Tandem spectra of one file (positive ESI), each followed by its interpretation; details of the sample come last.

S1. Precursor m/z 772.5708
[86.097, 46] "C5H12N+" / [104.107, 920] "C5H14NO+" / [105.111, 47] / [132.102, 300] "C6H14NO2+" / [178.107, 46] "C7H16NO4+" /
[184.074, 80] / [772.570, 1000] "C46H78NO8+ precursor"
Ion formula probably C46H78NO8+. Observed at 20.7 min.

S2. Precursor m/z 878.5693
[86.097, 34] / [104.107, 127] "C5H14NO+" / [105.110, 30] / [132.102, 34] / [184.073, 1000] /
[185.077, 52] / [875.609, 179] / [876.613, 51] / [878.567, 164] "C52H81NO8P+ precursor"
Level 3: PC 44:12 | C52H80NO8P | [M+H]+. Observed at 20.5 min.

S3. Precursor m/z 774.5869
[86.096, 34] / [104.107, 907] "C5H14NO+" / [105.110, 47] / [132.102, 315] "C6H14NO2+" / [178.107, 61] "C7H16NO4+" /
[772.569, 47] / [774.586, 1000] "C46H80NO8+ precursor"
Ion formula probably C46H80NO8+. Observed at 20.9 min.

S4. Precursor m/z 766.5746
[86.097, 33] / [116.071, 40] / [184.073, 1000] / [185.077, 53] / [402.301, 119] "C25H40NO3+" /
[403.304, 32] / [766.573, 210] "C44H81NO7P+ precursor"
ether phosphatidylcholine; PC O-36:5; C44H80NO7P; [M+H]+. Observed at 20.5 min.

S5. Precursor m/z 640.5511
[81.070, 58] "C6H9+" / [83.086, 52] "C6H11+" / [85.029, 966] "C4H5O2+" / [95.086, 104] "C7H11+" / [97.101, 78] "C7H13+" /
[109.101, 59] "C8H13+" / [121.102, 41] "C9H13+" / [144.102, 110] / [177.165, 98] "C13H21+" / [195.175, 105] "C13H23O+" /
[285.280, 48] "C18H37O2+" / [297.207, 158] "C17H29O4+" / [638.535, 213] / [640.551, 1000] "C38H74NO6+ precursor"
Level 4: C38H74NO6+. Observed at 20.8 min.

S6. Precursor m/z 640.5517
[81.070, 77] "C6H9+" / [83.086, 47] "C6H11+" / [85.029, 1000] "C4H5O2+" / [95.086, 114] "C7H11+" / [97.101, 79] "C7H13+" /
[109.101, 68] "C8H13+" / [144.102, 108] / [177.164, 91] "C13H21+" / [193.158, 51] "C13H21O+" / [195.174, 92] "C13H23O+" /
[295.192, 50] "C17H27O4+" / [297.206, 127] "C17H29O4+" / [638.534, 315] / [640.550, 881] "C38H74NO6+ precursor"
The ion is best explained as C38H74NO6+. Observed at 20.8 min.

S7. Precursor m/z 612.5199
[83.085, 54] "C6H11+" / [85.028, 904] "C4H5O2+" / [95.085, 56] "C7H11+" / [97.101, 56] "C7H13+" / [111.117, 43] "C8H15+" /
[144.102, 85] / [177.163, 99] "C13H21+" / [195.174, 94] "C13H23O+" / [297.207, 98] "C17H29O4+" / [612.518, 1000] "C36H70NO6+ precursor"
Precursor ion composition C36H70NO6+; no structure assigned. Observed at 20.3 min.

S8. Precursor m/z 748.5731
[86.096, 45] "C5H12N+" / [104.107, 891] "C5H14NO+" / [105.110, 48] / [132.102, 280] "C6H14NO2+" / [178.108, 59] "C7H16NO4+" /
[748.571, 1000] "C44H78NO8+ precursor"
Ion formula probably C44H78NO8+. Observed at 20.8 min.

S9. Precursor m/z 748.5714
[86.097, 34] / [104.107, 940] "C5H14NO+" / [105.111, 42] / [132.102, 302] "C6H14NO2+" / [178.108, 61] "C7H16NO4+" /
[748.571, 1000] "C44H78NO8+ precursor"
Ion formula probably C44H78NO8+. Observed at 20.8 min.

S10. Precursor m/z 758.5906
[100.113, 20] "C6H14N+" / [104.107, 27] / [144.102, 27] "C7H14NO2+" / [162.112, 12] "C7H16NO3+" / [184.073, 199] /
[185.077, 15] / [236.150, 38] "C10H22NO5+" / [456.369, 13] "C26H50NO5+" / [472.364, 18] "C26H50NO6+" / [474.380, 16] "C26H52NO6+" /
[502.353, 12] "C30H48NO5+" / [520.362, 25] "C30H50NO6+" / [756.575, 196] / [758.590, 1000] "C46H80NO7+ precursor"
Lipid: DGTS 36:5 (C46H79NO7, [M+H]+). Observed at 20.9 min.

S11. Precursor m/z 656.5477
[81.070, 74] "C6H9+" / [85.028, 550] "C4H5O2+" / [95.086, 153] "C7H11+" / [109.101, 79] "C8H13+" / [144.102, 141] "C7H14NO2+" /
[145.050, 188] "C6H9O4+" / [151.149, 170] "C11H19+" / [169.159, 98] "C11H21O+" / [204.125, 86] / [236.150, 157] "C10H22NO5+" /
[444.330, 56] "C24H46NO6+" / [446.347, 85] "C24H48NO6+" / [654.531, 229] / [656.544, 1000] "C38H74NO7+ precursor"
Fragments are those of a DGTS or DGTA betaine lipid. Mass fits DGTS 28:0, C38H73NO7, as [M+H]+. Observed at 20.6 min.

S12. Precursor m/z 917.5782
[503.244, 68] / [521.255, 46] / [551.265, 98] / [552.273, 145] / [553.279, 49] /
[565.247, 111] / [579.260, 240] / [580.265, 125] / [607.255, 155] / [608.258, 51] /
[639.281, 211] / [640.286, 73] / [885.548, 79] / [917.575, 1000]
No confident match or formula. Observed at 20.5 min.

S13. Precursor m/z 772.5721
[86.097, 37] / [104.107, 1000] "C5H14NO+" / [105.110, 48] / [132.102, 323] "C6H14NO2+" / [178.108, 65] "C7H16NO4+" /
[184.074, 51] / [772.570, 983] "C46H78NO8+ precursor"
Ion formula probably C46H78NO8+. Observed at 20.7 min.

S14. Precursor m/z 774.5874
[86.097, 45] "C5H12N+" / [104.107, 1000] "C5H14NO+" / [105.110, 63] / [132.102, 367] "C6H14NO2+" / [178.108, 73] "C7H16NO4+" /
[772.571, 84] / [774.586, 900] "C46H80NO8+ precursor"
Ion formula probably C46H80NO8+. Observed at 20.9 min.

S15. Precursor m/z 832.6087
[144.102, 32] "C7H14NO2+" / [184.074, 236] / [185.077, 25] / [236.149, 36] "C10H22NO5+" / [829.553, 38] /
[830.561, 38] / [832.606, 1000] "C52H82NO7+ precursor"
[M+H]+ of DGTS 42:10, C52H81NO7 (rule-based lipid annotation). Observed at 20.8 min.

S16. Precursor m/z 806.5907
[86.096, 28] / [144.103, 25] / [184.073, 754] / [185.077, 27] / [236.149, 38] "C10H22NO5+" /
[520.363, 39] "C30H50NO6+" / [522.378, 35] "C30H52NO6+" / [804.552, 33] / [806.589, 1000] "C50H80NO7+ precursor"
DGTS or DGTA betaine lipid; DGTS 40:9; C50H79NO7; [M+H]+. Observed at 20.6 min.

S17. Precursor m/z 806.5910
[86.096, 35] / [104.107, 22] / [184.073, 745] / [185.076, 25] / [236.151, 46] /
[520.364, 32] "C30H50NO6+" / [522.378, 36] "C30H52NO6+" / [804.556, 36] / [806.589, 1000] "C50H80NO7+ precursor"
Level 3: DGTS 40:9 | C50H79NO7 | [M+H]+. Only the total of carbons and double bonds is known. Observed at 20.6 min.

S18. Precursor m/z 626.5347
[85.029, 1000] "C4H5O2+" / [95.085, 80] "C7H11+" / [109.101, 54] "C8H13+" / [123.117, 45] "C9H15+" / [144.101, 121] /
[191.180, 70] "C14H23+" / [209.191, 54] / [236.149, 83] "C10H22NO5+" / [257.247, 54] "C16H33O2+" / [311.222, 95] "C18H31O4+" /
[418.315, 44] "C22H44NO6+" / [446.350, 45] / [624.518, 159] / [626.533, 951] "C37H72NO6+ precursor"
The ion is best explained as C37H72NO6+. Observed at 20.6 min.

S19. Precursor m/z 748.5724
[86.097, 29] / [104.107, 890] "C5H14NO+" / [105.110, 48] / [132.102, 312] "C6H14NO2+" / [178.107, 62] "C7H16NO4+" /
[748.570, 1000] "C44H78NO8+ precursor"
Ion formula probably C44H78NO8+. Observed at 20.8 min.

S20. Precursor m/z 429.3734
[109.101, 45] "C8H13+" / [137.096, 45] "C9H13O+" / [149.096, 129] "C10H13O+" / [163.112, 95] "C11H15O+" / [165.091, 1000] "C10H13O2+" /
[166.094, 120] / [173.096, 34] / [177.091, 128] "C11H13O2+" / [191.107, 186] "C12H15O2+" / [205.123, 99] "C13H17O2+" /
[429.372, 765] "C29H49O2+ precursor"
Ion formula C29H49O2+; adduct and structure open. Likely class: Prenol lipids. Confidence 0.98. Observed at 20.5 min.

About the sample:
Sample origin: Orbicella faveolata
MS platform: impact II
Preparation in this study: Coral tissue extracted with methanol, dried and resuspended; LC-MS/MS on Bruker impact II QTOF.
Run details: setting: Sand; time: Winter; health: healthy (SCTLD absent); material: coral tissue extract
Data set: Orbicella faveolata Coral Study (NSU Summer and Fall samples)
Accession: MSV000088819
